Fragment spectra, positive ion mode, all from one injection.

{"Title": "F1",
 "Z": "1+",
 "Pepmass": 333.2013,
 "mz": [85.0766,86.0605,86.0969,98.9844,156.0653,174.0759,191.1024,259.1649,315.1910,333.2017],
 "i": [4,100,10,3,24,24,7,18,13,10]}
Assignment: C15H29N2O6+; most likely C15H28N2O6 as [M+H]+. No structure assigned. Confidence 0.81. CE 27.5.
Peak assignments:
  m/z 85.0766 C4H9N2+
  m/z 86.0605 C4H8NO+
  m/z 86.0969 C5H12N+
  m/z 156.0653 C7H10NO3+ (C8H19NO3 lost)
  m/z 174.0759 C7H12NO4+ (C8H17NO2 lost)
  m/z 191.1024 C7H15N2O4+ (C8H14O2 lost)
  m/z 259.1649 C12H23N2O4+ (C3H6O2 lost)
  m/z 315.1910 C15H27N2O5+ (H2O lost)
  m/z 333.2017 precursor

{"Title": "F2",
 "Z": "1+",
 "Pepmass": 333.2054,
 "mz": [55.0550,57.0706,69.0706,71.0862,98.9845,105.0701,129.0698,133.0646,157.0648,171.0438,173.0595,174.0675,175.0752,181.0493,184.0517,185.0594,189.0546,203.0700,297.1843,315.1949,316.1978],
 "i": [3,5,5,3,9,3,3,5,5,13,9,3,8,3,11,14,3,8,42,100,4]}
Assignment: The ion is C20H29O4+. Confidence 0.99. CE 27.5.
Peak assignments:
  m/z 57.0706 C4H9+
  m/z 69.0706 C5H9+
  m/z 133.0646 C9H9O+
  m/z 157.0648 C11H9O+ (C9H20O3 lost)
  m/z 171.0438 C11H7O2+ (C9H22O2 lost)
  m/z 173.0595 C11H9O2+ (C9H20O2 lost)
  m/z 175.0752 C11H11O2+ (C9H18O2 lost)
  m/z 203.0700 C12H11O3+ (C8H18O lost)
  m/z 297.1843 C20H25O2+ (2 H2O lost)
  m/z 315.1949 C20H27O3+ (H2O lost)

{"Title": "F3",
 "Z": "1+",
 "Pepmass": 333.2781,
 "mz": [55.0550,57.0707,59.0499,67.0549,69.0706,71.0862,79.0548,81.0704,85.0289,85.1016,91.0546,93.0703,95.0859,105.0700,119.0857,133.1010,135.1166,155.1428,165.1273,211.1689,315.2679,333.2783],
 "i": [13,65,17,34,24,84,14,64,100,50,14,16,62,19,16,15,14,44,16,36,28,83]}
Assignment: The ion is C22H37O2+. Confidence 0.99. CE 27.5.
Peak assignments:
  m/z 55.0550 C4H7+
  m/z 57.0707 C4H9+
  m/z 59.0499 C3H7O+
  m/z 67.0549 C5H7+
  m/z 69.0706 C5H9+
  m/z 71.0862 C5H11+
  m/z 79.0548 C6H7+
  m/z 81.0704 C6H9+
  m/z 85.0289 C4H5O2+
  m/z 85.1016 C6H13+
  m/z 91.0546 C7H7+
  m/z 93.0703 C7H9+
  m/z 95.0859 C7H11+
  m/z 105.0700 C8H9+
  m/z 119.0857 C9H11+
  m/z 133.1010 C10H13+
  m/z 135.1166 C10H15+ (C12H22O2 lost)
  m/z 155.1428 C10H19O+ (C12H18O lost)
  m/z 165.1273 C11H17O+ (C11H20O lost)
  m/z 211.1689 C13H23O2+ (C9H14 lost)
  m/z 315.2679 C22H35O+ (H2O lost)
  m/z 333.2783 precursor

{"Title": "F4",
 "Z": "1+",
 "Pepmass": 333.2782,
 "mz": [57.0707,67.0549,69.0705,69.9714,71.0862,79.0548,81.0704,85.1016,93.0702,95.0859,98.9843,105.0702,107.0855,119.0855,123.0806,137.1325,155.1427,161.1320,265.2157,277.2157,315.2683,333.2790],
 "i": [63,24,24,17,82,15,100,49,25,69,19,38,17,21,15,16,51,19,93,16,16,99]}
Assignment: The ion is C22H37O2+. Confidence 0.99. CE 27.5.
Peak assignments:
  m/z 57.0707 C4H9+
  m/z 67.0549 C5H7+
  m/z 69.0705 C5H9+
  m/z 71.0862 C5H11+
  m/z 79.0548 C6H7+
  m/z 81.0704 C6H9+
  m/z 85.1016 C6H13+
  m/z 93.0702 C7H9+
  m/z 95.0859 C7H11+
  m/z 105.0702 C8H9+
  m/z 107.0855 C8H11+
  m/z 119.0855 C9H11+
  m/z 123.0806 C8H11O+
  m/z 137.1325 C10H17+ (C12H20O2 lost)
  m/z 155.1427 C10H19O+ (C12H18O lost)
  m/z 161.1320 C12H17+ (C10H20O2 lost)
  m/z 265.2157 C17H29O2+ (C5H8 lost)
  m/z 277.2157 C18H29O2+ (C4H8 lost)
  m/z 315.2683 C22H35O+ (H2O lost)
  m/z 333.2790 precursor

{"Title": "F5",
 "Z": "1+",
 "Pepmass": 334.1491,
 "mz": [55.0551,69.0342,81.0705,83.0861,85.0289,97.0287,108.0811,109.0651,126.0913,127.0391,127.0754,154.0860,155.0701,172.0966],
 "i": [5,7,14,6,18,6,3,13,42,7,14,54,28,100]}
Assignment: The ion is C14H24NO8+. Confidence 1.00. CE 27.5.
Peak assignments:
  m/z 55.0551 C4H7+
  m/z 69.0342 C4H5O+
  m/z 81.0705 C6H9+
  m/z 83.0861 C6H11+
  m/z 85.0289 C4H5O2+
  m/z 97.0287 C5H5O2+
  m/z 109.0651 C7H9O+
  m/z 126.0913 C7H12NO+
  m/z 127.0391 C6H7O3+
  m/z 127.0754 C7H11O2+
  m/z 154.0860 C8H12NO2+ (C6H12O6 lost)
  m/z 155.0701 C8H11O3+ (C6H13NO5 lost)
  m/z 172.0966 C8H14NO3+ (C6H10O5 lost)

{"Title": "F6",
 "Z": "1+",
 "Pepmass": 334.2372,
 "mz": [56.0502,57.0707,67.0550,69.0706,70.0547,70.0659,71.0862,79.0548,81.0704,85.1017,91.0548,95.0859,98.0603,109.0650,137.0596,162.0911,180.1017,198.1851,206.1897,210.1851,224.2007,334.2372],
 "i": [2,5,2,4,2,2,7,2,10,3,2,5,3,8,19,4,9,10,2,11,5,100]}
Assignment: C20H32NO3+; most likely C20H31NO3 as [M+H]+. No structure assigned. Confidence 0.72. CE 27.5.
Peak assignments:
  m/z 56.0502 C3H6N+
  m/z 57.0707 C4H9+
  m/z 67.0550 C5H7+
  m/z 69.0706 C5H9+
  m/z 70.0659 C4H8N+
  m/z 71.0862 C5H11+
  m/z 79.0548 C6H7+
  m/z 81.0704 C6H9+
  m/z 85.1017 C6H13+
  m/z 91.0548 C7H7+
  m/z 95.0859 C7H11+
  m/z 98.0603 C5H8NO+
  m/z 109.0650 C7H9O+
  m/z 137.0596 C8H9O2+ (C12H23NO lost)
  m/z 162.0911 C10H12NO+ (C10H20O2 lost)
  m/z 180.1017 C10H14NO2+ (C10H18O lost)
  m/z 198.1851 C12H24NO+ (C8H8O2 lost)
  m/z 206.1897 C14H24N+ (C6H8O3 lost)
  m/z 210.1851 C13H24NO+ (C7H8O2 lost)
  m/z 224.2007 C14H26NO+ (C6H6O2 lost)
  m/z 334.2372 precursor

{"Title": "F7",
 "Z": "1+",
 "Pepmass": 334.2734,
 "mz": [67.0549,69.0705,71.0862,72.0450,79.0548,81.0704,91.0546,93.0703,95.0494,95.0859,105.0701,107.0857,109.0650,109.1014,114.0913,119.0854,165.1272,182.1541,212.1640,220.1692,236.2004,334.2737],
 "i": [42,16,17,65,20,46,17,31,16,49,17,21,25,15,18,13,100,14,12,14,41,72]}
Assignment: The ion is C21H36NO2+. Confidence 0.97. CE 27.5.
Peak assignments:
  m/z 67.0549 C5H7+
  m/z 69.0705 C5H9+
  m/z 71.0862 C5H11+
  m/z 72.0450 C3H6NO+
  m/z 79.0548 C6H7+
  m/z 81.0704 C6H9+
  m/z 91.0546 C7H7+
  m/z 93.0703 C7H9+
  m/z 95.0494 C6H7O+
  m/z 95.0859 C7H11+
  m/z 105.0701 C8H9+
  m/z 107.0857 C8H11+
  m/z 109.0650 C7H9O+
  m/z 109.1014 C8H13+
  m/z 114.0913 C6H12NO+
  m/z 119.0854 C9H11+
  m/z 165.1272 C11H17O+ (C10H19NO lost)
  m/z 182.1541 C11H20NO+ (C10H16O lost)
  m/z 212.1640 C12H22NO2+ (C9H14 lost)
  m/z 220.1692 C14H22NO+ (C7H14O lost)
  m/z 236.2004 C15H26NO+ (C6H10O lost)
  m/z 334.2737 precursor

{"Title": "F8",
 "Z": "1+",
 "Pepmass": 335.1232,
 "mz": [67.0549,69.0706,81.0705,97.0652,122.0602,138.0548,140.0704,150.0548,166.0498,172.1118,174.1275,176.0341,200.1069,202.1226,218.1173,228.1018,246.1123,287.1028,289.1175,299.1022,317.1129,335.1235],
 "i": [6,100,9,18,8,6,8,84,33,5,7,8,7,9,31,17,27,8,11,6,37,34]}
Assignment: The ion is C16H19N2O6+. Confidence 0.95. CE 27.5.
Peak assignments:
  m/z 67.0549 C5H7+
  m/z 69.0706 C5H9+
  m/z 81.0705 C6H9+
  m/z 97.0652 C6H9O+
  m/z 122.0602 C7H8NO+
  m/z 138.0548 C7H8NO2+ (C9H11NO4 lost)
  m/z 140.0704 C7H10NO2+ (C9H9NO4 lost)
  m/z 150.0548 C8H8NO2+ (C8H11NO4 lost)
  m/z 166.0498 C8H8NO3+ (C8H11NO3 lost)
  m/z 172.1118 C12H14N+ (C4H5NO6 lost)
  m/z 174.1275 C12H16N+ (C4H3NO6 lost)
  m/z 176.0341 C9H6NO3+ (C7H13NO3 lost)
  m/z 200.1069 C13H14NO+ (C3H5NO5 lost)
  m/z 202.1226 C13H16NO+ (C3H3NO5 lost)
  m/z 218.1173 C13H16NO2+ (C3H3NO4 lost)
  m/z 228.1018 C14H14NO2+ (C2H5NO4 lost)
  m/z 246.1123 C14H16NO3+ (C2H3NO3 lost)
  m/z 287.1028 C15H15N2O4+ (CH4O2 lost)
  m/z 289.1175 C15H17N2O4+ (CH2O2 lost)
  m/z 299.1022 C16H15N2O4+ (2 H2O lost)
  m/z 317.1129 C16H17N2O5+ (H2O lost)
  m/z 335.1235 precursor

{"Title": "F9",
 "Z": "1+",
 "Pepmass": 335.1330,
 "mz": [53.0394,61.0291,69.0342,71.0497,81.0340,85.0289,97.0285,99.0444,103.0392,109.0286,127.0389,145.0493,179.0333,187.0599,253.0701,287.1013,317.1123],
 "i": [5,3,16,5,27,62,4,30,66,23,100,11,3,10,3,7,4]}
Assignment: The ion is C14H23O9+. Confidence 0.99. CE 27.5.
Peak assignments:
  m/z 53.0394 C4H5+
  m/z 69.0342 C4H5O+
  m/z 71.0497 C4H7O+
  m/z 81.0340 C5H5O+
  m/z 85.0289 C4H5O2+
  m/z 99.0444 C5H7O2+
  m/z 103.0392 C4H7O3+
  m/z 109.0286 C6H5O2+
  m/z 127.0389 C6H7O3+
  m/z 145.0493 C6H9O4+ (C8H14O5 lost)
  m/z 187.0599 C8H11O5+ (C6H12O4 lost)

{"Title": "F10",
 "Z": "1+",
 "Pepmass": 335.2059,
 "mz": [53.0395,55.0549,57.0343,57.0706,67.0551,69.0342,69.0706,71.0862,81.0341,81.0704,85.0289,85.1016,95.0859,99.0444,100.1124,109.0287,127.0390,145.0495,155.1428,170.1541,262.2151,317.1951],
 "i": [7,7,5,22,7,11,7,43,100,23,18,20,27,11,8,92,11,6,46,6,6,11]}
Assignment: C16H31O7+; most likely C16H30O7 as [M+H]+. No structure assigned. Confidence 0.98. CE 27.5.
Peak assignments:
  m/z 53.0395 C4H5+
  m/z 55.0549 C4H7+
  m/z 57.0343 C3H5O+
  m/z 57.0706 C4H9+
  m/z 67.0551 C5H7+
  m/z 69.0342 C4H5O+
  m/z 69.0706 C5H9+
  m/z 71.0862 C5H11+
  m/z 81.0341 C5H5O+
  m/z 81.0704 C6H9+
  m/z 85.0289 C4H5O2+
  m/z 85.1016 C6H13+
  m/z 95.0859 C7H11+
  m/z 99.0444 C5H7O2+
  m/z 109.0287 C6H5O2+
  m/z 127.0390 C6H7O3+
  m/z 145.0495 C6H9O4+ (C10H22O3 lost)
  m/z 155.1428 C10H19O+ (C6H12O6 lost)
  m/z 317.1951 C16H29O6+ (H2O lost)
Possible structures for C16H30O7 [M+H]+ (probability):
  [(2R,3R,5S,6R)-2,3,4,5,6-pentahydroxycyclohexyl] decanoate, CCCCCCCCCC(=O)OC1C(O)C(O)C(O)C(O)C1O (0.45)
  CCCCCCCCCC(=O)OCC1OC(O)C(O)C(O)C1O (0.12)
  [(2R,3R,4S,5R)-2,3,4,5-tetrahydroxy-6-oxohexyl] decanoate, CCCCCCCCCC(=O)OCC(O)C(O)C(O)C(O)C=O (0.04)
  other (0.39)

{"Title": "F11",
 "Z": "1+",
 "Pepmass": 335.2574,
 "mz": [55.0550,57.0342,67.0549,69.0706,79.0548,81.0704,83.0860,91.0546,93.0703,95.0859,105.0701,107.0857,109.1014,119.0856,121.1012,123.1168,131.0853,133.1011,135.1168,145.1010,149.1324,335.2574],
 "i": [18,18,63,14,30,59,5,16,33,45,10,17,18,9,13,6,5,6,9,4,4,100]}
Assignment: The ion is C21H35O3+. Confidence 1.00. CE 27.5.
Peak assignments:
  m/z 55.0550 C4H7+
  m/z 57.0342 C3H5O+
  m/z 67.0549 C5H7+
  m/z 69.0706 C5H9+
  m/z 79.0548 C6H7+
  m/z 81.0704 C6H9+
  m/z 83.0860 C6H11+
  m/z 91.0546 C7H7+
  m/z 93.0703 C7H9+
  m/z 95.0859 C7H11+
  m/z 105.0701 C8H9+
  m/z 107.0857 C8H11+
  m/z 109.1014 C8H13+
  m/z 119.0856 C9H11+
  m/z 121.1012 C9H13+
  m/z 123.1168 C9H15+
  m/z 131.0853 C10H11+
  m/z 133.1011 C10H13+
  m/z 135.1168 C10H15+
  m/z 145.1010 C11H13+ (C10H22O3 lost)
  m/z 149.1324 C11H17+ (C10H18O3 lost)
  m/z 335.2574 precursor

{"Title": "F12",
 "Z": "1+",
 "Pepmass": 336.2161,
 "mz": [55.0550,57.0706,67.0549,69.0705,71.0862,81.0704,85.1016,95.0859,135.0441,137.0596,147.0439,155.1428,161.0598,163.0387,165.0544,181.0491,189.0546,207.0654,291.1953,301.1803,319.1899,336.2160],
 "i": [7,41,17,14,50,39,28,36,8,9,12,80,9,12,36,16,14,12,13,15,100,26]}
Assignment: The ion is C19H30NO4+. Confidence 0.95. CE 27.5.
Peak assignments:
  m/z 55.0550 C4H7+
  m/z 57.0706 C4H9+
  m/z 67.0549 C5H7+
  m/z 69.0705 C5H9+
  m/z 71.0862 C5H11+
  m/z 81.0704 C6H9+
  m/z 85.1016 C6H13+
  m/z 95.0859 C7H11+
  m/z 135.0441 C8H7O2+
  m/z 137.0596 C8H9O2+ (C11H21NO2 lost)
  m/z 147.0439 C9H7O2+ (C10H23NO2 lost)
  m/z 155.1428 C10H19O+ (C9H11NO3 lost)
  m/z 161.0598 C10H9O2+ (C9H21NO2 lost)
  m/z 163.0387 C9H7O3+ (C10H23NO lost)
  m/z 165.0544 C9H9O3+ (C10H21NO lost)
  m/z 181.0491 C9H9O4+ (C10H21N lost)
  m/z 207.0654 C11H11O4+ (C8H19N lost)
  m/z 291.1953 C18H27O3+ (CH3NO lost)
  m/z 301.1803 C19H25O3+ (H2O + NH3 lost)
  m/z 319.1899 C19H27O4+ (NH3 lost)
  m/z 336.2160 precursor

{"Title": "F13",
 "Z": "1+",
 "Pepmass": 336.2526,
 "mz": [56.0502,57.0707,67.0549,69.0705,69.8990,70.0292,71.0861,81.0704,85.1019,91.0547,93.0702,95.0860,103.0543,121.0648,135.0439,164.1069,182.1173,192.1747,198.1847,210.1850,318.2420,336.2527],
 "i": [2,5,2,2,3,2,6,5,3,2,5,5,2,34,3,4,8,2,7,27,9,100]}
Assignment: The ion is C20H34NO3+. Confidence 0.99. CE 27.5.
Peak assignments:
  m/z 56.0502 C3H6N+
  m/z 57.0707 C4H9+
  m/z 67.0549 C5H7+
  m/z 69.0705 C5H9+
  m/z 70.0292 C3H4NO+
  m/z 71.0861 C5H11+
  m/z 81.0704 C6H9+
  m/z 85.1019 C6H13+
  m/z 91.0547 C7H7+
  m/z 93.0702 C7H9+
  m/z 95.0860 C7H11+
  m/z 103.0543 C8H7+
  m/z 121.0648 C8H9O+
  m/z 135.0439 C8H7O2+
  m/z 164.1069 C10H14NO+ (C10H20O2 lost)
  m/z 182.1173 C10H16NO2+ (C10H18O lost)
  m/z 192.1747 C13H22N+ (C7H12O3 lost)
  m/z 198.1847 C12H24NO+ (C8H10O2 lost)
  m/z 210.1850 C13H24NO+ (C7H10O2 lost)
  m/z 318.2420 C20H32NO2+ (H2O lost)
  m/z 336.2527 precursor

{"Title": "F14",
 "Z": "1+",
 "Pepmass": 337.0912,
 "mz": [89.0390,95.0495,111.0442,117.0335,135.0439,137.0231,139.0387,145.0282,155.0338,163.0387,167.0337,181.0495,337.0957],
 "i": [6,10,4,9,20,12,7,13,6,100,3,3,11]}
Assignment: C16H17O8+; most likely C16H16O8 as [M+H]+. No structure assigned. Likely class: Cinnamic acids and derivatives. Confidence 0.78. CE 27.5.
Peak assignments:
  m/z 89.0390 C7H5+
  m/z 95.0495 C6H7O+
  m/z 111.0442 C6H7O2+
  m/z 117.0335 C8H5O+
  m/z 135.0439 C8H7O2+
  m/z 137.0231 C7H5O3+
  m/z 139.0387 C7H7O3+ (C9H10O5 lost)
  m/z 145.0282 C9H5O2+ (C7H12O6 lost)
  m/z 155.0338 C7H7O4+ (C9H10O4 lost)
  m/z 163.0387 C9H7O3+ (C7H10O5 lost)
  m/z 337.0957 precursor
Possible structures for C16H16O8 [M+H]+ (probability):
  Dactylifric acid, O=C(C=Cc1ccc(O)c(O)c1)OC1C=C(C(=O)O)CC(O)C1O (0.14)
  3-Caffeoylquinic acid lactone, O=C(C=Cc1ccc(O)c(O)c1)OC1CC2(O)CC(OC2=O)C1O (0.09)
  4-o-caffeoylshikimic acid, O=C(C=Cc1ccc(O)c(O)c1)OC1C(O)C=C(C(=O)O)CC1O (0.07)
  O=C(C=Cc1ccc(O)c(O)c1)OC12CC(O)C(O)C(C1)OC2=O (0.05)
  other (0.65)

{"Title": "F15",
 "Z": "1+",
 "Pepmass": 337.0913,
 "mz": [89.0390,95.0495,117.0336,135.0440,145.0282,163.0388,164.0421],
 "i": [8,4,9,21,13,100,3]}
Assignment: C16H17O8+; most likely C16H16O8 as [M+H]+. No structure assigned. Likely class: Cinnamic acids and derivatives. Confidence 0.81. CE 27.5.
Peak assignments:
  m/z 89.0390 C7H5+
  m/z 95.0495 C6H7O+
  m/z 117.0336 C8H5O+
  m/z 135.0440 C8H7O2+
  m/z 145.0282 C9H5O2+ (C7H12O6 lost)
  m/z 163.0388 C9H7O3+ (C7H10O5 lost)
Possible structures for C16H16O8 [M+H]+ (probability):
  Dactylifric acid, O=C(C=Cc1ccc(O)c(O)c1)OC1C=C(C(=O)O)CC(O)C1O (0.14)
  3-Caffeoylquinic acid lactone, O=C(C=Cc1ccc(O)c(O)c1)OC1CC2(O)CC(OC2=O)C1O (0.09)
  4-o-caffeoylshikimic acid, O=C(C=Cc1ccc(O)c(O)c1)OC1C(O)C=C(C(=O)O)CC1O (0.07)
  O=C(C=Cc1ccc(O)c(O)c1)OC12CC(O)C(O)C(C1)OC2=O (0.05)
  other (0.65)

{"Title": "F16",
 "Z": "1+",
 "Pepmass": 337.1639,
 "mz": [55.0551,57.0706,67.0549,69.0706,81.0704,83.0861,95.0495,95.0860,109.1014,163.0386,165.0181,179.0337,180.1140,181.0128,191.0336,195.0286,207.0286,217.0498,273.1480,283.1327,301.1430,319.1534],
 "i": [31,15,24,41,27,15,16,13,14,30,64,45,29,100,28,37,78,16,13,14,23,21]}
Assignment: C18H25O6+; most likely C18H24O6 as [M+H]+. No structure assigned. Confidence 0.75. CE 27.5.
Peak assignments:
  m/z 55.0551 C4H7+
  m/z 57.0706 C4H9+
  m/z 67.0549 C5H7+
  m/z 69.0706 C5H9+
  m/z 81.0704 C6H9+
  m/z 83.0861 C6H11+
  m/z 95.0495 C6H7O+
  m/z 95.0860 C7H11+
  m/z 109.1014 C8H13+
  m/z 163.0386 C9H7O3+ (C9H18O3 lost)
  m/z 165.0181 C8H5O4+ (C10H20O2 lost)
  m/z 179.0337 C9H7O4+ (C9H18O2 lost)
  m/z 180.1140 C11H16O2+•
  m/z 181.0128 C8H5O5+ (C10H20O lost)
  m/z 191.0336 C10H7O4+ (C8H18O2 lost)
  m/z 195.0286 C9H7O5+ (C9H18O lost)
  m/z 207.0286 C10H7O5+ (C8H18O lost)
  m/z 273.1480 C17H21O3+ (CH2O2 + H2O lost)
  m/z 283.1327 C18H19O3+ (3 H2O lost)
  m/z 301.1430 C18H21O4+ (2 H2O lost)
  m/z 319.1534 C18H23O5+ (H2O lost)

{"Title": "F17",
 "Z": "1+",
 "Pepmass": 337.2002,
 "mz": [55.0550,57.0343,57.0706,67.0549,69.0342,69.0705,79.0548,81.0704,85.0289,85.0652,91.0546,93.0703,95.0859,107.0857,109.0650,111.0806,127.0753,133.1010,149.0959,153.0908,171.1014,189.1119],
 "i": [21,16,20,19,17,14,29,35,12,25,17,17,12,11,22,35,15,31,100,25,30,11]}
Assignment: C19H29O5+; most likely C19H28O5 as [M+H]+. No structure assigned. Confidence 0.93. CE 27.5.
Peak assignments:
  m/z 55.0550 C4H7+
  m/z 57.0343 C3H5O+
  m/z 57.0706 C4H9+
  m/z 67.0549 C5H7+
  m/z 69.0342 C4H5O+
  m/z 69.0705 C5H9+
  m/z 79.0548 C6H7+
  m/z 81.0704 C6H9+
  m/z 85.0289 C4H5O2+
  m/z 85.0652 C5H9O+
  m/z 91.0546 C7H7+
  m/z 93.0703 C7H9+
  m/z 95.0859 C7H11+
  m/z 107.0857 C8H11+
  m/z 109.0650 C7H9O+
  m/z 111.0806 C7H11O+
  m/z 127.0753 C7H11O2+
  m/z 133.1010 C10H13+
  m/z 149.0959 C10H13O+ (C9H16O4 lost)
  m/z 153.0908 C9H13O2+ (C10H16O3 lost)
  m/z 171.1014 C9H15O3+ (C10H14O2 lost)
  m/z 189.1119 C9H17O4+ (C10H12O lost)

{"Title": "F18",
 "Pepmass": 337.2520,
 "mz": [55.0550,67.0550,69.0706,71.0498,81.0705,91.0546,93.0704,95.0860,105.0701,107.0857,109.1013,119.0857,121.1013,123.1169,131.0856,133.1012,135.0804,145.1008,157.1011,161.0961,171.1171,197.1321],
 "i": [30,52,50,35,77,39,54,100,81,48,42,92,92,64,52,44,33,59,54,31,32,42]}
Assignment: No confident match or formula. CE 27.5.

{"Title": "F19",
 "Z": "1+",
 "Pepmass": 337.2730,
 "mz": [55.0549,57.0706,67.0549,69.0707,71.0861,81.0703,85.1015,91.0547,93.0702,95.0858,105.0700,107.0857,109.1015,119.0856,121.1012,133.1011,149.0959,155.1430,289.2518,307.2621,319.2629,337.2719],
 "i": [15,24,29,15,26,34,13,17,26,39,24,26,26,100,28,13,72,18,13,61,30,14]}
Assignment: The ion is C21H37O3+. Confidence 0.94. CE 27.5.
Peak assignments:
  m/z 55.0549 C4H7+
  m/z 57.0706 C4H9+
  m/z 67.0549 C5H7+
  m/z 69.0707 C5H9+
  m/z 71.0861 C5H11+
  m/z 81.0703 C6H9+
  m/z 85.1015 C6H13+
  m/z 91.0547 C7H7+
  m/z 93.0702 C7H9+
  m/z 95.0858 C7H11+
  m/z 105.0700 C8H9+
  m/z 107.0857 C8H11+
  m/z 109.1015 C8H13+
  m/z 119.0856 C9H11+
  m/z 121.1012 C9H13+
  m/z 133.1011 C10H13+
  m/z 149.0959 C10H13O+ (C11H24O2 lost)
  m/z 155.1430 C10H19O+ (C11H18O2 lost)
  m/z 289.2518 C20H33O+ (CH4O2 lost)
  m/z 319.2629 C21H35O2+ (H2O lost)
  m/z 337.2719 precursor

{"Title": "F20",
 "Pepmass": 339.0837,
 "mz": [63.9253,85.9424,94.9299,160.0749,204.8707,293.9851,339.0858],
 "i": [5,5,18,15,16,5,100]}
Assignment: No confident match or formula. CE 27.5.

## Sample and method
Study organism: Houttuynia cordata
Mass spectrometer: Q Exactive
Title: Reference metabolome of Houttuynia cordata, several tissues, redundant spectra removed
